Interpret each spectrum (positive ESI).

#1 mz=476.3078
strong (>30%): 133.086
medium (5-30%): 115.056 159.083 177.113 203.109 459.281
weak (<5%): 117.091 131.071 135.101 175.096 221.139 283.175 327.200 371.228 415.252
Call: Best structure, with high confidence: decaethylene glycol, OCCOCCOCCOCCOCCOCCOCCOCCOCCOCCO (C20H42O11, [M+NH4]+). Likely class: Organooxygen compounds. It comes off at 2.4 min.
Structure candidates for C20H42O11 [M+NH4]+, most likely first: decaethylene glycol, OCCOCCOCCOCCOCCOCCOCCOCCOCCOCCO, p=91% | something else, p=9%
Peak assignments: m/z 459.281 C20H43O11+ loss of NH3 | m/z 177.113 C8H17O4+ | m/z 133.086 C6H13O3+ | m/z 131.071 C6H11O3+

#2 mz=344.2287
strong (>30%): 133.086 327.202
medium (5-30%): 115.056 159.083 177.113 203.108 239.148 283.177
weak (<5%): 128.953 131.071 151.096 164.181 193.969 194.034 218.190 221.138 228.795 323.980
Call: Best structure, with high confidence: heptaethylene glycol, OCCOCCOCCOCCOCCOCCOCCO (C14H30O8, [M+NH4]+). Likely class: Organooxygen compounds. It comes off at 2.5 min.
Structure candidates for C14H30O8 [M+NH4]+, most likely first: heptaethylene glycol, OCCOCCOCCOCCOCCOCCOCCO, p=98% | something else, p=2%
Peak assignments: m/z 327.202 C14H31O8+ loss of NH3 | m/z 283.177 C12H27O7+ loss of C2H7NO | m/z 177.113 C8H17O4+ | m/z 133.086 C6H13O3+

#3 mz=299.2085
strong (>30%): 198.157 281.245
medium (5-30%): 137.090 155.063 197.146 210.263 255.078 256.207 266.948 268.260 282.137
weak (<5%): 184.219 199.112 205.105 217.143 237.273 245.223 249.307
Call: No confident match or formula. It comes off at 2.7 min.

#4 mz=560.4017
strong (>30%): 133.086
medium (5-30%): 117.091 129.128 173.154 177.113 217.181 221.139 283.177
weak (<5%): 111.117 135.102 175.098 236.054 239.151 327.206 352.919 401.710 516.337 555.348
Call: C26H58NO11+; most likely C26H54O11 as [M+NH4]+. No structure assigned. Likely class: Organooxygen compounds. It comes off at 3.0 min.
Structure candidates for C26H54O11 [M+NH4]+, most likely first: CCCCCCOCCOCCOCCOCCOCCOCCOCCOCCOCCOCCO, p=45% | CCC(C)CCOCCOCCOCCOCCOCCOCCOCCOCCOCCOCCO (in silico), p=5% | something else, p=50%
Peak assignments: m/z 283.177 C12H27O7+ | m/z 221.139 C10H21O5+ | m/z 217.181 C12H25O3+ | m/z 177.113 C8H17O4+ | m/z 173.154 C10H21O2+ | m/z 133.086 C6H13O3+ | m/z 129.128 C8H17O+ | m/z 117.091 C6H13O2+ | m/z 111.117 C8H15+

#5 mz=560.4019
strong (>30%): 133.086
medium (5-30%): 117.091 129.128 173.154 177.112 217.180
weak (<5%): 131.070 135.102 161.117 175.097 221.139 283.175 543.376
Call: C26H58NO11+; most likely C26H54O11 as [M+NH4]+. No structure assigned. Likely class: Organooxygen compounds. It comes off at 3.4 min.
Structure candidates for C26H54O11 [M+NH4]+, most likely first: CCCCCCOCCOCCOCCOCCOCCOCCOCCOCCOCCOCCO, p=45% | CCC(C)CCOCCOCCOCCOCCOCCOCCOCCOCCOCCOCCO (in silico), p=5% | something else, p=50%
Peak assignments: m/z 221.139 C10H21O5+ | m/z 217.180 C12H25O3+ | m/z 177.112 C8H17O4+ | m/z 173.154 C10H21O2+ | m/z 133.086 C6H13O3+ | m/z 129.128 C8H17O+ | m/z 117.091 C6H13O2+

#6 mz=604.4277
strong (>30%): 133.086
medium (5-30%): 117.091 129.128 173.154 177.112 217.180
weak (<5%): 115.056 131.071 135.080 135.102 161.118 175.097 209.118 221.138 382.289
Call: C28H62NO12+; most likely C28H58O12 as [M+NH4]+. No structure assigned. Likely class: Organooxygen compounds. It comes off at 3.5 min.
Structure candidates for C28H58O12 [M+NH4]+, most likely first: CCCCCCOCCOCCOCCOCCOCCOCCOCCOCCOCCOCCOCCO, p=47% | CCC(C)CCOCCOCCOCCOCCOCCOCCOCCOCCOCCOCCOCCO (in silico), p=5% | something else, p=48%
Peak assignments: m/z 217.180 C12H25O3+ | m/z 177.112 C8H17O4+ | m/z 173.154 C10H21O2+ | m/z 133.086 C6H13O3+ | m/z 129.128 C8H17O+ | m/z 117.091 C6H13O2+

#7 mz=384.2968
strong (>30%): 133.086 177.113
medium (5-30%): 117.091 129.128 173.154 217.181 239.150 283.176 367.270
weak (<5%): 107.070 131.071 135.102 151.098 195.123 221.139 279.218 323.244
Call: C18H42NO7+; most likely C18H38O7 as [M+NH4]+. No structure assigned. Likely class: Organooxygen compounds. It comes off at 3.6 min.
Structure candidates for C18H38O7 [M+NH4]+, most likely first: CCCCCCOCCOCCOCCOCCOCCOCCO, p=43% | CCC(C)CCOCCOCCOCCOCCOCCOCCO, p=8% | something else, p=49%
Peak assignments: m/z 367.270 C18H39O7+ loss of NH3 | m/z 283.176 C12H27O7+ | m/z 239.150 C10H23O6+ | m/z 195.123 C8H19O5+ | m/z 177.113 C8H17O4+ | m/z 173.154 C10H21O2+ | m/z 133.086 C6H13O3+ | m/z 129.128 C8H17O+ | m/z 117.091 C6H13O2+

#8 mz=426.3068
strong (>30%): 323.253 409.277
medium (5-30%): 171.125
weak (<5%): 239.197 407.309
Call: Unassigned. It comes off at 3.9 min.

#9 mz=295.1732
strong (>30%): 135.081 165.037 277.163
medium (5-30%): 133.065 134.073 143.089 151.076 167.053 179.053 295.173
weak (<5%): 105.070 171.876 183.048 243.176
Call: Tentative composition C17H27O2S+. It comes off at 4.2 min.
Peak assignments: m/z 295.173 C17H27O2S+ (precursor) | m/z 277.163 C17H25OS+ loss of H2O | m/z 179.053 C10H11OS+ | m/z 167.053 C9H11OS+ | m/z 165.037 C9H9OS+ | m/z 151.076 C9H11O2+ | m/z 143.089 C8H15S+ | m/z 135.081 C9H11O+ | m/z 134.073 C9H10O+• | m/z 133.065 C9H9O+ | m/z 105.070 C8H9+

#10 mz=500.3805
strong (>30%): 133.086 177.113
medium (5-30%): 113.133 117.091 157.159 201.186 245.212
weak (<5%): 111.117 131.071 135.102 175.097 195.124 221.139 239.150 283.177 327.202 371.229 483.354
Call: C24H54NO9+; most likely C24H50O9 as [M+NH4]+. No structure assigned. Likely class: Organooxygen compounds. It comes off at 4.5 min.
Structure candidates for C24H50O9 [M+NH4]+, most likely first: CCCCCCCCOCCOCCOCCOCCOCCOCCOCCOCCO, p=47% | CCCCC(CC)COCCOCCOCCOCCOCCOCCOCCOCCO, p=9% | something else, p=44%
Peak assignments: m/z 371.229 C16H35O9+ | m/z 245.212 C14H29O3+ | m/z 201.186 C12H25O2+ | m/z 177.113 C8H17O4+ | m/z 157.159 C10H21O+ | m/z 133.086 C6H13O3+ | m/z 117.091 C6H13O2+ | m/z 113.133 C8H17+

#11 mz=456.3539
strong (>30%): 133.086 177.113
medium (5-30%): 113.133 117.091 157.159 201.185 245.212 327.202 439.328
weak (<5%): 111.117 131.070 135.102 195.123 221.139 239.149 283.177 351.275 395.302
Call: C22H50NO8+; most likely C22H46O8 as [M+NH4]+. No structure assigned. Likely class: Organooxygen compounds. It comes off at 4.8 min.
Structure candidates for C22H46O8 [M+NH4]+, most likely first: CCCCCCCCOCCOCCOCCOCCOCCOCCOCCO, p=30% | CCCCC(CC)COCCOCCOCCOCCOCCOCCOCCO, p=4% | something else, p=66%
Peak assignments: m/z 439.328 C22H47O8+ loss of NH3 | m/z 327.202 C14H31O8+ | m/z 245.212 C14H29O3+ | m/z 221.139 C10H21O5+ | m/z 201.185 C12H25O2+ | m/z 177.113 C8H17O4+ | m/z 157.159 C10H21O+ | m/z 133.086 C6H13O3+ | m/z 117.091 C6H13O2+ | m/z 113.133 C8H17+

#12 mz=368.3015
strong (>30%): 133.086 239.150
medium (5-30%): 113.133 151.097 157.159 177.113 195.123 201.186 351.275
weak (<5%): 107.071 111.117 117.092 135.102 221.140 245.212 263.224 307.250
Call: C18H42NO6+; most likely C18H38O6 as [M+NH4]+. No structure assigned. Likely class: Organooxygen compounds. It comes off at 4.8 min.
Structure candidates for C18H38O6 [M+NH4]+, most likely first: 3,6,9,12,15-Pentaoxatricosan-1-ol, CCCCCCCCOCCOCCOCCOCCOCCO, p=44% | CC(C)CCCCCOCCOCCOCCOCCOCCO, p=8% | CCCCC(C)CCOCCOCCOCCOCCOCCO, p=8% | CCC(C)CCCCOCCOCCOCCOCCOCCO, p=5% | something else, p=35%
Peak assignments: m/z 351.275 C18H39O6+ loss of NH3 | m/z 239.150 C10H23O6+ | m/z 201.186 C12H25O2+ | m/z 195.123 C8H19O5+ | m/z 177.113 C8H17O4+ | m/z 157.159 C10H21O+ | m/z 151.097 C6H15O4+ | m/z 133.086 C6H13O3+ | m/z 113.133 C8H17+

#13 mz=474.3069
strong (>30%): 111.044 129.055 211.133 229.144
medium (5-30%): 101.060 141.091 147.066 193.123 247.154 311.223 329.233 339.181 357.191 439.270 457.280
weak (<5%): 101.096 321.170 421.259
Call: Ion formula C24H44NO8+; adduct and structure open. It comes off at 4.9 min.
Peak assignments: m/z 457.280 C24H41O8+ loss of NH3 | m/z 439.270 C24H39O7+ loss of H2O + NH3 | m/z 421.259 C24H37O6+ loss of 2 H2O + NH3 | m/z 357.191 C18H29O7+ | m/z 329.233 C18H33O5+ | m/z 311.223 C18H31O4+ | m/z 247.154 C12H23O5+ | m/z 229.144 C12H21O4+ | m/z 211.133 C12H19O3+ | m/z 193.123 C12H17O2+ | m/z 147.066 C6H11O4+ | m/z 141.091 C8H13O2+ | m/z 129.055 C6H9O3+ | m/z 111.044 C6H7O2+ | m/z 101.060 C5H9O2+

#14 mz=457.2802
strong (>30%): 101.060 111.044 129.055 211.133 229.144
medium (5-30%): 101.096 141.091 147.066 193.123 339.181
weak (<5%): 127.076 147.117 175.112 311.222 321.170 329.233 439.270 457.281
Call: Tentative composition C24H41O8+. Co-elutes with scan 13, which gives this ion as a fragment: possibly formed in the source. It comes off at 4.9 min.
Peak assignments: m/z 457.281 C24H41O8+ (precursor) | m/z 439.270 C24H39O7+ loss of H2O | m/z 339.181 C18H27O6+ | m/z 229.144 C12H21O4+ | m/z 211.133 C12H19O3+ | m/z 193.123 C12H17O2+ | m/z 175.112 C12H15O+ | m/z 147.117 C11H15+ | m/z 147.066 C6H11O4+ | m/z 141.091 C8H13O2+ | m/z 129.055 C6H9O3+ | m/z 111.044 C6H7O2+ | m/z 101.096 C6H13O+ | m/z 101.060 C5H9O2+

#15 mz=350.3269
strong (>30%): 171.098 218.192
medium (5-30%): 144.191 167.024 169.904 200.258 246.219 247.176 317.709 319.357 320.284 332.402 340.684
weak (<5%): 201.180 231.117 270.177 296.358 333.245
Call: Unknown. It comes off at 5.1 min.

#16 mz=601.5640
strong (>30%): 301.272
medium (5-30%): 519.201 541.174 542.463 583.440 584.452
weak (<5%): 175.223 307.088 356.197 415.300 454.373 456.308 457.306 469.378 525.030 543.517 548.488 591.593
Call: Unknown. It comes off at 5.1 min.

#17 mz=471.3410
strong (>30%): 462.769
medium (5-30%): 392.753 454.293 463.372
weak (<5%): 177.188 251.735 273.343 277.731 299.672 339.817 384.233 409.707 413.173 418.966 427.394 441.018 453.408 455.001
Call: Not annotated. It comes off at 5.4 min.

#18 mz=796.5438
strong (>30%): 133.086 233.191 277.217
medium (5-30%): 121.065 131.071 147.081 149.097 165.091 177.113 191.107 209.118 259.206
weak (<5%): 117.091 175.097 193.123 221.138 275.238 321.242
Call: C40H78NO14+; most likely C40H74O14 as [M+NH4]+. No structure assigned. It comes off at 5.6 min.
Structure candidates for C40H74O14 [M+NH4]+, most likely first: Triton X-100.13, CC(C)(C)CC(C)(C)c1ccc(OCCOCCOCCOCCOCCOCCOCCOCCOCCOCCOCCOCCOCCO)cc1, p=46% | CCCCCCCCc1ccc(OCCOCCOCCOCCOCCOCCOCCOCCOCCOCCOCCOCCOCCO)cc1, p=13% | something else, p=41%
Peak assignments: m/z 277.217 C18H29O2+ | m/z 259.206 C18H27O+ | m/z 233.191 C16H25O+ | m/z 209.118 C12H17O3+ | m/z 191.107 C12H15O2+ | m/z 177.113 C8H17O4+ | m/z 175.097 C8H15O4+ | m/z 165.091 C10H13O2+ | m/z 149.097 C10H13O+ | m/z 147.081 C10H11O+ | m/z 133.086 C6H13O3+ | m/z 131.071 C6H11O3+ | m/z 121.065 C8H9O+ | m/z 117.091 C6H13O2+

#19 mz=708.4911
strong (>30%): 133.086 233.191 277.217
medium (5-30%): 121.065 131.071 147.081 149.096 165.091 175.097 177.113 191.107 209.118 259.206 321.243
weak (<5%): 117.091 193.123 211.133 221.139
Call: C36H70NO12+; most likely C36H66O12 as [M+NH4]+. No structure assigned. It comes off at 5.8 min.
Structure candidates for C36H66O12 [M+NH4]+, most likely first: Octoxynol-11, CC(C)(C)CC(C)(C)c1ccc(OCCOCCOCCOCCOCCOCCOCCOCCOCCOCCOCCO)cc1, p=44% | CCCCCCCCc1ccc(OCCOCCOCCOCCOCCOCCOCCOCCOCCOCCOCCO)cc1, p=20% | something else, p=36%
Peak assignments: m/z 321.243 C20H33O3+ | m/z 277.217 C18H29O2+ | m/z 259.206 C18H27O+ | m/z 233.191 C16H25O+ | m/z 221.139 C10H21O5+ | m/z 209.118 C12H17O3+ | m/z 191.107 C12H15O2+ | m/z 177.113 C8H17O4+ | m/z 175.097 C8H15O4+ | m/z 165.091 C10H13O2+ | m/z 149.096 C10H13O+ | m/z 147.081 C10H11O+ | m/z 133.086 C6H13O3+ | m/z 131.071 C6H11O3+ | m/z 121.065 C8H9O+

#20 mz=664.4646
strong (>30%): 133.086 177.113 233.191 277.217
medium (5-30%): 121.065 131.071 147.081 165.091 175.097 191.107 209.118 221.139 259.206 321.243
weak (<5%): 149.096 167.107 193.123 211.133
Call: C34H66NO11+; most likely C34H62O11 as [M+NH4]+. No structure assigned. Likely class: Benzene and substituted derivatives. It comes off at 5.8 min.
Structure candidates for C34H62O11 [M+NH4]+, most likely first: Oxtoxynol-10, CC(C)(C)CC(C)(C)c1ccc(OCCOCCOCCOCCOCCOCCOCCOCCOCCOCCO)cc1, p=47% | CCCCCCCCc1ccc(OCCOCCOCCOCCOCCOCCOCCOCCOCCOCCO)cc1, p=9% | CCCCCC(C)(C)c1ccc(OCCOCCOCCOCCOCCOCCOCCOCCOCCOCCO)cc1, p=3% | something else, p=41%
Peak assignments: m/z 321.243 C20H33O3+ | m/z 277.217 C18H29O2+ | m/z 259.206 C18H27O+ | m/z 233.191 C16H25O+ | m/z 221.139 C10H21O5+ | m/z 211.133 C12H19O3+ | m/z 209.118 C12H17O3+ | m/z 191.107 C12H15O2+ | m/z 177.113 C8H17O4+ | m/z 175.097 C8H15O4+ | m/z 165.091 C10H13O2+ | m/z 149.096 C10H13O+ | m/z 147.081 C10H11O+ | m/z 133.086 C6H13O3+ | m/z 131.071 C6H11O3+ | m/z 121.065 C8H9O+

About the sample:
Source: Homo sapiens
Instrument: LTQ Orbitrap Velos
Material: cells
Time: 48 h
Strain: HEK293T
Treatment: viral protein NSP4 plasmid
Project: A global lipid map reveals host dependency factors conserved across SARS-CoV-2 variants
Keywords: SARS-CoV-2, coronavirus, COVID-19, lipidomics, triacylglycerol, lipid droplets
